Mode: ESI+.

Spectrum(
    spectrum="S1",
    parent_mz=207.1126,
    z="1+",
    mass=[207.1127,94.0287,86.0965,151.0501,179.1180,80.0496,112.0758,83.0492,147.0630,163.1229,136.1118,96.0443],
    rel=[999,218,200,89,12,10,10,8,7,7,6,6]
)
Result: Ion formula C11H15N2O2+; adduct and structure open. Estimated probability 1.00. RT = 108 s.
Fragment ions: 80.0496 = C5H6N+ (loss of C6H9NO2); 86.0965 = C5H12N+ (loss of C6H3NO2); 94.0287 = C5H4NO+ (loss of C6H11NO); 112.0758 = C6H10NO+ (loss of C5H5NO); 151.0501 = C7H7N2O2+ (loss of C4H8); 179.1180 = C10H15N2O+ (loss of CO); 207.1127 = precursor

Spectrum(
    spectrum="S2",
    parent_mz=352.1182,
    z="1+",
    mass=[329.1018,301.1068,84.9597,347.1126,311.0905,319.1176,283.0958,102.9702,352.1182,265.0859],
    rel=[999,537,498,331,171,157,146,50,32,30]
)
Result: Unknown. RT = 109 s

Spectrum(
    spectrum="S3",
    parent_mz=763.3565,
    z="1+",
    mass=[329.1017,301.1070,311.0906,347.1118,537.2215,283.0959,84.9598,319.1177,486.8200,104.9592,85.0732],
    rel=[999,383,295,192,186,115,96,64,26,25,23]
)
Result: Unknown. RT = 110 s

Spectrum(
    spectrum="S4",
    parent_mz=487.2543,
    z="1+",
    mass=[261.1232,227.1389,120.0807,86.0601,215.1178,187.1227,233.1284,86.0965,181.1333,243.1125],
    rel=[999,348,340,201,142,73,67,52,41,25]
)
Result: Ion formula C25H35N4O6+; adduct and structure open. Likely class: Carboxylic acids and derivatives. Estimated probability 0.94. RT = 111 s.
Fragment ions: 86.0601 = C4H8NO+; 86.0965 = C5H12N+; 120.0807 = C8H10N+; 181.1333 = C10H17N2O+; 187.1227 = C12H15N2+; 215.1178 = C13H15N2O+; 227.1389 = C11H19N2O3+; 233.1284 = C13H17N2O2+; 261.1232 = C14H17N2O3+

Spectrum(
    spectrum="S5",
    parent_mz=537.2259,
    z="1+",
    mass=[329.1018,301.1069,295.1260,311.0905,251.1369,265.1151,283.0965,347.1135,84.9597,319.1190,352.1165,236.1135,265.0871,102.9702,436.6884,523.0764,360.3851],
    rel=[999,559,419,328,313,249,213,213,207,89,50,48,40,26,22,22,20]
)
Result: Not annotated. RT = 111 s

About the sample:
Mass spectrometer: Q Exactive
Study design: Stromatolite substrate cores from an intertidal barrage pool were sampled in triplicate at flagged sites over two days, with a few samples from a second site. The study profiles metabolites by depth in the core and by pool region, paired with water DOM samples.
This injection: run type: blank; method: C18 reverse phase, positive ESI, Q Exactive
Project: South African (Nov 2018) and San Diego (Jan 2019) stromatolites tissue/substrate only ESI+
